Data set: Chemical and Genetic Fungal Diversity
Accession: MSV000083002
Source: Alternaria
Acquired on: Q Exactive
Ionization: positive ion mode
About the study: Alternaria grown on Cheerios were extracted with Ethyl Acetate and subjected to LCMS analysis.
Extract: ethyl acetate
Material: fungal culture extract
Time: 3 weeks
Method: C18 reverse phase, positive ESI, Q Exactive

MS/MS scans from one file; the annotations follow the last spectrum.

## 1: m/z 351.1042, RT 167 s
**strong (over 10%)** 309.094 [C13H18NaO7+],320.110,351.104 [C15H20NaO8+ precursor]
**weak (up to 10%)** 123.080 [C8H11O+],142.122,151.073 [C7H12NaO2+],217.047 [C10H10NaO4+],219.062 [C10H12NaO4+],249.073 [C11H14NaO5+],250.076,277.067 [C12H14NaO6+],310.097
## 2: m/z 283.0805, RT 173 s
**strong (over 10%)** 102.055,105.070 [C8H9+],117.069 [C9H9+],135.080 [C9H11O+],145.065 [C10H9O+],163.039 [C9H7O3+],163.075 [C10H11O2+],177.054 [C10H9O3+],191.070 [C11H11O3+],201.054 [C12H9O3+],219.065 [C12H11O4+],247.059 [C13H11O5+],265.070 [C13H13O6+],283.080 [C13H15O7+ precursor]
## 3: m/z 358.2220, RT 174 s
**strong (over 10%)** 87.044 [C4H7O2+],123.117 [C9H15+],144.102 [C7H14NO2+],358.221 [C18H32NO6+ precursor]
**weak (up to 10%)** 81.070 [C6H9+],104.070 [C4H10NO2+],115.039 [C5H7O3+],280.117,329.135
## 4: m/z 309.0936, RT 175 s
**strong (over 10%)** 217.047 [C10H10NaO4+],249.073 [C11H14NaO5+],286.086,309.094 [C13H18NaO7+ precursor]
**weak (up to 10%)** 81.070 [C6H9+],99.080 [C6H11O+],121.028 [C7H5O2+],151.039 [C8H7O3+],177.054 [C10H9O3+],219.088,221.078 [C10H14NaO4+],250.076,277.068 [C12H14NaO6+]
## 5: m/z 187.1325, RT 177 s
**strong (over 10%)** 67.054 [C5H7+],109.101 [C8H13+],127.111 [C8H15O+],133.101 [C10H13+]
**weak (up to 10%)** 81.070 [C6H9+],107.085 [C8H11+],110.104,151.111 [C10H15O+]
## 6: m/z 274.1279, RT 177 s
**strong (over 10%)** 83.049 [C5H7O+],97.028 [C5H5O2+],101.060 [C5H9O2+],109.028 [C6H5O2+],118.086,123.007,137.023 [C7H5O3+],143.070 [C7H11O3+],161.059 [C10H9O2+],179.070 [C10H11O3+],197.080 [C10H13O4+],239.091 [C12H15O5+]
**weak (up to 10%)** 55.054 [C4H7+],257.080
## 7: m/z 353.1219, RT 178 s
**strong (over 10%)** 123.055,151.039 [C8H7O3+],165.054 [C9H9O3+],201.054 [C12H9O3+],207.065 [C11H11O4+],233.044 [C12H9O5+],285.075 [C16H13O5+],303.085 [C16H15O6+],304.089
**weak (up to 10%)** 123.080 [C8H11O+],133.028 [C8H5O2+],153.054 [C8H9O3+],173.059 [C11H9O2+],219.064 [C12H11O4+]
## 8: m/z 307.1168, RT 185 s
**strong (over 10%)** 93.070 [C7H9+],111.080 [C7H11O+],121.064 [C8H9O+],123.044 [C7H7O2+],139.075 [C8H11O2+],193.049 [C10H9O4+],200.146,205.049 [C11H9O4+],247.060 [C13H11O5+],261.111 [C15H17O4+],289.106 [C16H17O5+],307.116 [C16H19O6+ precursor]
**weak (up to 10%)** 243.101 [C15H15O3+],290.110

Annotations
1 (351.1042): Ion C15H20NaO8+, likely [M+Na]+ of C15H20O8; structure open.
2 (283.0805): Ion C13H15O7+, likely [M+H]+ of C13H14O7; structure open. Estimated probability 0.94.
3 (358.2220): Ion formula C18H32NO6+; adduct and structure open.
4 (309.0936): Ion C13H18NaO7+, likely [M+Na]+ of C13H18O7; structure open. Estimated probability 0.98.
5 (187.1325): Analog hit: 3-hydroxy-8-undecenoic acid | CCC=CCCCCC(O)CC(=O)O | [M+H]+ | delta -14.0157 | -CH2. Likely C10H18O3, observed as [M+H]+. Most simply one CH2 fewer (demethylated form or lower homolog), position undetermined. The scaffold is a hypothesis.
6 (274.1279): Ion C12H20NO6+, likely [M+NH4]+ of C12H16O6; structure open.
7 (353.1219): Ion formula C17H21O8+; adduct and structure open.
8 (307.1168): Ion C16H19O6+, likely [M+H]+ of C16H18O6; structure open. Estimated probability 0.74.
Structure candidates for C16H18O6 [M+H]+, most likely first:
  13-hydroxy-10,11-dehydrocurvularin, CC1CC(O)CC=CC(=O)c2c(O)cc(O)cc2CC(=O)O1, p=0.21
  12-hydroxy-10,11-dehydrocurvularin, CC1CCC(O)C=CC(=O)c2c(O)cc(O)cc2CC(=O)O1, p=0.04
  none of these, p=0.75
